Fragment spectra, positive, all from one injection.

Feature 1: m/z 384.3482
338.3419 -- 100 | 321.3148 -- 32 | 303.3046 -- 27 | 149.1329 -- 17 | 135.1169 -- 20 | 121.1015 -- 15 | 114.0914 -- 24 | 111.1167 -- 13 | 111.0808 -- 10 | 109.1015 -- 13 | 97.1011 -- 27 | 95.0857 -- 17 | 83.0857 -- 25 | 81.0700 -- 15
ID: No confident match or formula. RT 11.5 min.

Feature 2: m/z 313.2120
184.1699 -- 14 "C11H22NO+" | 167.1433 -- 19 "C11H19O+" | 149.1328 -- 10 "C11H17+" | 147.0770 -- 8 "C5H11N2O3+" | 130.0500 -- 16 "C5H8NO3+" | 129.0659 -- 100 "C5H9N2O2+" | 107.0856 -- 9 "C8H11+" | 101.0711 -- 21 "C4H9N2O+" | 97.1013 -- 8 "C7H13+" | 93.0700 -- 10 "C7H9+" | 84.0446 -- 17 "C4H6NO+" | 83.0858 -- 25 "C6H11+" | 83.0606 -- 28 "C4H7N2+" | 81.0701 -- 10 "C6H9+"
ID: C16H28N2O4, [M+H]+: FA 11:1 amide of glutamine or an isomer (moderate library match). RT 8.2 min.

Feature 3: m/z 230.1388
230.1389 -- 100 "C11H20NO4+ precursor" | 184.1334 -- 4 "C10H18NO2+ (loss of CH2O2)" | 170.0816 -- 4 | 148.0605 -- 45 "C5H10NO4+ (loss of C6H10)" | 138.0550 -- 4 | 130.0500 -- 60 "C5H8NO3+" | 128.0706 -- 4 | 102.0550 -- 29 "C4H8NO2+" | 95.0492 -- 3 | 94.0653 -- 2 | 86.0600 -- 2 | 84.0446 -- 38 "C4H6NO+" | 83.0857 -- 21 "C6H11+"
ID: [M+H]+ of C11H19NO4; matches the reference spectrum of O=C(O)CCC(NC1CCCCC1)C(=O)O. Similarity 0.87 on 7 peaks. RT 1.9 min.

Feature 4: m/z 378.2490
259.1539 -- 15 "C13H23O5+" | 185.0809 -- 81 "C9H13O4+" | 157.0133 -- 7 "C6H5O5+" | 139.0026 -- 5 | 129.0182 -- 100 "C5H5O4+" | 111.0077 -- 3 "C5H3O3+"
ID: Tributyl citrate, C18H32O7, [M+NH4]+, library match (level 2). SMILES CCCCOC(=O)CC(O)(CC(=O)OCCCC)C(=O)OCCCC A positional isomer or stereoisomer could give the same spectrum. (Carboxylic acids and derivatives). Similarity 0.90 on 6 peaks. RT 10.5 min.

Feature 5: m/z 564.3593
547.3325 -- 7 "C24H51O13+ (loss of NH3)" | 221.1386 -- 3 "C10H21O5+" | 177.1122 -- 20 "C8H17O4+" | 133.0860 -- 66 "C6H13O3+" | 131.0704 -- 4 "C6H11O3+" | 89.0598 -- 100 "C4H9O2+" | 87.0442 -- 11 "C4H7O2+"
ID: [M+NH4]+, C24H50O13, OCCOCCOCCOCCOCCOCCOCCOCCOCCOCCOCCOCCO, dodecaethylene glycol [level 2]. Compound class: Organic oxygen compounds > Organooxygen compounds. RT 4.4 min.

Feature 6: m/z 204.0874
204.0863 -- 8 "C8H14NO5+ precursor" | 186.0761 -- 10 "C8H12NO4+ (loss of H2O)" | 168.0656 -- 14 "C8H10NO3+ (loss of 2 H2O)" | 144.0656 -- 37 "C6H10NO3+ (loss of C2H4O2)" | 142.0863 -- 5 | 138.0550 -- 100 "C7H8NO2+ (loss of CH6O3)" | 127.0390 -- 4 "C6H7O3+ (loss of C2H7NO2)" | 126.0550 -- 43 "C6H8NO2+ (loss of C2H6O3)" | 114.0551 -- 4 "C5H8NO2+ (loss of C3H6O3)" | 109.0285 -- 4 "C6H5O2+ (loss of C2H9NO3)" | 98.0600 -- 12 "C5H8NO+" | 97.0285 -- 7 "C5H5O2+" | 96.0444 -- 13 "C5H6NO+" | 84.0445 -- 20 "C4H6NO+"
ID: Putatively N-acetylglucosamine (C8H15NO6, [M+H-H2O]+): O=C(C)NC1C(O)OC(CO)C(O)C1O The isomer N-Acetyl-D-Mannosamine (CC(=O)NC(C=O)C(O)C(O)C(O)CO) fits about as well. Class: Organic oxygen compounds > Organooxygen compounds. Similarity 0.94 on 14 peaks. RT 0.8 min.

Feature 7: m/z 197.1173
197.1172 -- 71 "C11H17O3+ precursor" | 183.0484 -- 12 | 179.1067 -- 100 "C11H15O2+ (loss of H2O)" | 161.0962 -- 29 "C11H13O+ (loss of 2 H2O)" | 151.1120 -- 9 "C10H15O+ (loss of CH2O2)" | 141.0377 -- 19 | 140.0343 -- 10 | 137.0963 -- 9 "C9H13O+ (loss of C2H4O2)" | 137.0599 -- 8 "C8H9O2+ (loss of C3H8O)" | 135.1169 -- 48 "C10H15+ (loss of CH2O3)" | 133.1012 -- 40 "C10H13+ (loss of CH2O2 + H2O)" | 107.0856 -- 36 "C8H11+ (loss of C3H6O3)" | 105.0700 -- 9 "C8H9+ (loss of C3H8O3)" | 93.0699 -- 12 "C7H9+"
ID: [M+H]+ of Loliolide (C11H16O3); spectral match. CC1(C)CC(O)CC2(C)OC(=O)C=C12 No standard was run, so an isomer is possible. Compound class: Benzofurans. RT 4.6 min.

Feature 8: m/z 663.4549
663.4574 -- 8 "C42H64O4P+ precursor" | 607.3918 -- 33 "C38H56O4P+ (loss of C4H8)" | 551.3290 -- 61 "C34H48O4P+" | 495.2665 -- 100 "C30H40O4P+" | 439.2038 -- 60 "C26H32O4P+" | 383.1411 -- 44 "C22H24O4P+" | 327.0782 -- 26
ID: [M+H]+, C42H63O4P, c1(C(C)(C)C)ccc(OP(=O)(Oc2ccc(C(C)(C)C)cc2C(C)(C)C)Oc2ccc(C(C)(C)C)cc2C(C)(C)C)c(C(C)(C)C)c1, Tris(2,4-di-tert-butylphenyl)phosphate [level 2]. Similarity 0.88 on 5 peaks. RT 10.9 min.

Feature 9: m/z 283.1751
177.1126 -- 10 "C8H17O4+" | 147.0919 -- 5 | 133.0861 -- 47 "C6H13O3+" | 89.0599 -- 100 "C4H9O2+"
ID: [M+H]+ of Hexaethylene glycol (C12H26O7); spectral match. OCCOCCOCCOCCOCCOCCO. (Organic oxygen compounds / Organooxygen compounds). RT 2.9 min.

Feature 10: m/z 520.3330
503.3063 -- 9 "C22H47O12+ (loss of NH3)" | 221.1385 -- 3 "C10H21O5+" | 177.1122 -- 20 "C8H17O4+" | 133.0860 -- 67 "C6H13O3+" | 131.0704 -- 3 "C6H11O3+" | 89.0598 -- 100 "C4H9O2+" | 87.0442 -- 9 "C4H7O2+"
ID: C22H46O12, seen as [M+NH4]+. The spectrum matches undecaethylene glycol, OCCOCCOCCOCCOCCOCCOCCOCCOCCOCCOCCO (MSI level 2). Class: Organic oxygen compounds / Organooxygen compounds. RT 4.3 min.

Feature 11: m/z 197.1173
197.1172 -- 91 "C11H17O3+ precursor" | 179.1067 -- 100 "C11H15O2+ (loss of H2O)" | 161.0962 -- 29 "C11H13O+ (loss of 2 H2O)" | 151.1119 -- 5 "C10H15O+ (loss of CH2O2)" | 137.0961 -- 4 "C9H13O+ (loss of C2H4O2)" | 135.1168 -- 53 "C10H15+ (loss of CH2O3)" | 133.1012 -- 36 "C10H13+ (loss of CH2O2 + H2O)" | 121.0648 -- 4 "C8H9O+ (loss of C3H8O2)" | 119.0855 -- 5 "C9H11+ (loss of C2H6O3)" | 109.1012 -- 4 "C8H13+ (loss of C3H4O3)" | 107.0856 -- 37 "C8H11+ (loss of C3H6O3)" | 105.0699 -- 7 "C8H9+ (loss of C3H8O3)" | 93.0699 -- 10 "C7H9+" | 91.0542 -- 4 "C7H7+"
ID: Level 2: Loliolide | C11H16O3 | [M+H]+ | CC1(C)CC(O)CC2(C)OC(=O)C=C12. RT 4.9 min.

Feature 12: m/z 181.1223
181.1223 -- 100 "C11H17O2+ precursor" | 163.1118 -- 18 "C11H15O+ (loss of H2O)" | 153.1274 -- 1 "C10H17O+ (loss of CO)" | 145.1012 -- 5 "C11H13+ (loss of 2 H2O)" | 139.0753 -- 4 "C8H11O2+ (loss of C3H6)" | 135.1168 -- 22 "C10H15+ (loss of CH2O2)" | 125.0597 -- 2 "C7H9O2+ (loss of C4H8)" | 123.0804 -- 2 "C8H11O+ (loss of C3H6O)" | 121.1012 -- 7 "C9H13+ (loss of C2H4O2)" | 121.0648 -- 1 "C8H9O+ (loss of C3H8O)" | 107.0855 -- 10 "C8H11+ (loss of C3H6O2)" | 95.0855 -- 5 "C7H11+ (loss of C4H6O2)" | 93.0699 -- 4 "C7H9+ (loss of C4H8O2)" | 81.0700 -- 2 "C6H9+"
ID: C11H16O2, seen as [M+H]+. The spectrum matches Dihydroactinidiolide, CC1(C)CCCC2(C)OC(=O)C=C12 (MSI level 2). No standard was run, so an isomer is possible. Compound class: Benzofurans. RT 7.8 min.

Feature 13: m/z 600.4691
583.4421 -- 5 "C30H63O10+ (loss of NH3)" | 447.3473 -- 3 | 301.2735 -- 4 "C18H37O3+" | 257.2476 -- 6 "C16H33O2+" | 221.1386 -- 3 "C10H21O5+" | 177.1123 -- 17 "C8H17O4+" | 133.0860 -- 55 "C6H13O3+" | 117.0910 -- 7 "C6H13O2+" | 97.1012 -- 4 "C7H13+" | 89.0598 -- 100 "C4H9O2+" | 87.0442 -- 7 "C4H7O2+" | 85.1013 -- 17 "C6H13+"
ID: Putatively Polidocanol (C30H62O10, [M+NH4]+): CCCCCCCCCCCCOCCOCCOCCOCCOCCOCCOCCOCCOCCO Chain, branch and double-bond positions are not determined. RT 10.8 min.

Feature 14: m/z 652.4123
635.3856 -- 4 "C28H59O15+ (loss of NH3)" | 221.1388 -- 3 "C10H21O5+" | 177.1123 -- 20 "C8H17O4+" | 133.0860 -- 69 "C6H13O3+" | 131.0705 -- 5 "C6H11O3+" | 89.0598 -- 100 "C4H9O2+" | 87.0442 -- 15 "C4H7O2+"
ID: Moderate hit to HO-PEG14-OH, OCCOCCOCCOCCOCCOCCOCCOCCOCCOCCOCCOCCOCCOCCO; C28H58O15 as [M+NH4]+. The formula is firmer than the structure. RT 4.7 min.

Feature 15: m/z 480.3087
448.3600 -- 5 | 339.2898 -- 100 "C21H39O3+" | 308.2949 -- 9 "C20H38NO+" | 265.2535 -- 4 | 155.0108 -- 7 "C3H8O5P+" | 135.1168 -- 5 "C10H15+" | 121.1013 -- 6 "C9H13+" | 109.1013 -- 7 "C8H13+" | 107.0852 -- 4 "C8H11+" | 97.1011 -- 5 "C7H13+" | 95.0855 -- 11 "C7H11+" | 93.0700 -- 5 "C7H9+" | 83.0857 -- 7 "C6H11+" | 81.0701 -- 10 "C6H9+"
ID: Level 3: LPE 18:1 | C23H46NO7P | [M+H]+. The chain is known only by its carbons and double bonds. RT 10.3 min.

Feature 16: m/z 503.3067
447.3481 -- 6 | 177.1124 -- 12 "C8H17O4+" | 133.0860 -- 62 "C6H13O3+" | 89.0598 -- 100 "C4H9O2+" | 87.0443 -- 9 "C4H7O2+"
ID: [M+H]+, C22H46O12, OCCOCCOCCOCCOCCOCCOCCOCCOCCOCCOCCO, undecaethylene glycol [level 2] Stereochemistry is not determined. RT 4.3 min.

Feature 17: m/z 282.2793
282.2787 -- 100 "C18H36NO+ precursor" | 265.2528 -- 37 "C18H33O+ (loss of NH3)" | 247.2421 -- 44 "C18H31+ (loss of H2O + NH3)" | 149.1326 -- 23 "C11H17+" | 135.1169 -- 34 "C10H15+" | 121.1013 -- 23 "C9H13+" | 114.0915 -- 23 "C6H12NO+" | 111.1170 -- 27 "C8H15+" | 109.1013 -- 24 "C8H13+" | 100.0758 -- 22 "C5H10NO+" | 97.1013 -- 55 "C7H13+" | 95.0856 -- 32 "C7H11+" | 83.0857 -- 53 "C6H11+" | 81.0701 -- 34 "C6H9+"
ID: [M+H]+ of FA 18:1 amide, C18H35NO; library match, given at the level the spectrum supports. RT 11.7 min.

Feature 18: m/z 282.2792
282.2789 -- 100 "C18H36NO+ precursor" | 265.2525 -- 36 "C18H33O+ (loss of NH3)" | 247.2421 -- 46 "C18H31+ (loss of H2O + NH3)" | 149.1326 -- 28 "C11H17+" | 135.1168 -- 38 "C10H15+" | 121.1012 -- 31 "C9H13+" | 114.0914 -- 26 "C6H12NO+" | 111.1169 -- 32 "C8H15+" | 109.1013 -- 28 "C8H13+" | 100.0757 -- 23 "C5H10NO+" | 97.1012 -- 65 "C7H13+" | 95.0856 -- 42 "C7H11+" | 83.0857 -- 66 "C6H11+" | 81.0701 -- 38 "C6H9+"
ID: FA 18:1 amide, C18H35NO, [M+H]+ (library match). Double-bond position and branching are not determined. RT 11.2 min.

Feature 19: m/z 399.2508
381.3360 -- 5 | 358.1506 -- 12 | 299.1617 -- 36 "C12H28O6P+" | 199.0730 -- 100 "C6H16O5P+" | 143.0105 -- 17 "C2H8O5P+" | 125.0000 -- 6 "C2H6O4P+" | 101.0962 -- 35 "C6H13O+" | 98.9842 -- 16 "H4O4P+" | 83.0857 -- 27 "C6H11+"
ID: Level 3: C18H39O7P | [M+H]+ | Tri(butoxyethyl)phosphate or isomer | O(CCCC)CCOP(=O)(OCCOCCCC)OCCOCCCC. (Organic acids and derivatives / Organic phosphoric acids and derivatives). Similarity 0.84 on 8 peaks. RT 10.4 min.

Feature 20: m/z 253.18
253.1783 -- 84 "C15H25O3+ precursor" | 235.1692 -- 28 "C15H23O2+ (loss of H2O)" | 217.1590 -- 44 "C15H21O+ (loss of 2 H2O)" | 199.1483 -- 54 "C15H19+ (loss of 3 H2O)" | 173.1327 -- 74 "C13H17+ (loss of C2H8O3)" | 161.0963 -- 25 | 159.1170 -- 100 "C12H15+ (loss of C3H10O3)" | 157.1014 -- 36 "C12H13+ (loss of C3H12O3)" | 147.1170 -- 31 "C11H15+" | 143.0856 -- 26 | 133.1013 -- 35 "C10H13+" | 119.0856 -- 38 "C9H11+" | 107.0856 -- 25 "C8H11+" | 105.0700 -- 22 "C8H9+"
ID: Formula C15H24O3, ion [M+H]+. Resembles ilicic acid (C=C(C(=O)O)C1CCC2(C)CCCC(C)(O)C2C1) but not peak for peak; possibly an isomer. RT 8.0 min.

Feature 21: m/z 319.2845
151.0967 -- 24 "C6H15O4+" | 133.0861 -- 18 | 107.0703 -- 4 "C4H11O3+" | 89.0598 -- 100 | 85.1014 -- 18 "C6H13+"
ID: [M+H]+ of Triethylene Glycol Monododecyl Ether (C18H38O4); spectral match. CCCCCCCCCCCCOCCOCCOCCO Branching and double-bond position are not determined by this spectrum. RT 10.9 min.

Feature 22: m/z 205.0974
205.0979 -- 5 "C11H13N2O2+ precursor" | 188.0708 -- 100 "C11H10NO2+ (loss of NH3)" | 170.0602 -- 4 "C11H8NO+ (loss of H2O + NH3)" | 159.0919 -- 8 "C10H11N2+ (loss of CH2O2)" | 146.0601 -- 80 "C9H8NO+ (loss of C2H5NO)" | 144.0809 -- 14 "C10H10N+ (loss of CH3NO2)" | 132.0809 -- 5 "C9H10N+ (loss of C2H3NO2)" | 118.0651 -- 11 "C8H8N+ (loss of C3H5NO2)"
ID: Level 2: Tryptophan | C11H12N2O2 | [M+H]+ | NC(Cc1c[nH]c2ccccc12)C(=O)O Alternative with the same formula: O=C(O)CNCc1c[nH]c2ccccc12. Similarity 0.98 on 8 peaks. RT 2.5 min.

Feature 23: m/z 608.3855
591.3583 -- 5 | 221.1386 -- 3 "C10H21O5+" | 177.1123 -- 20 "C8H17O4+" | 133.0860 -- 70 "C6H13O3+" | 131.0703 -- 4 | 89.0598 -- 100 "C4H9O2+" | 87.0442 -- 13 "C4H7O2+"
ID: Tentative: HO-PEG13-OH (C26H54O14, [M+NH4]+), O(CCOCCOCCOCCOCCO)CCOCCOCCOCCOCCOCCOCCOCCO, or a close isomer. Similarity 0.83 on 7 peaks. RT 4.6 min.

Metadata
Source given for the study: environmental samples
Mass spectrometer: Q Exactive
Extract: solid-phase extraction (PPL)
Setting: coral reef, Moorea
Material: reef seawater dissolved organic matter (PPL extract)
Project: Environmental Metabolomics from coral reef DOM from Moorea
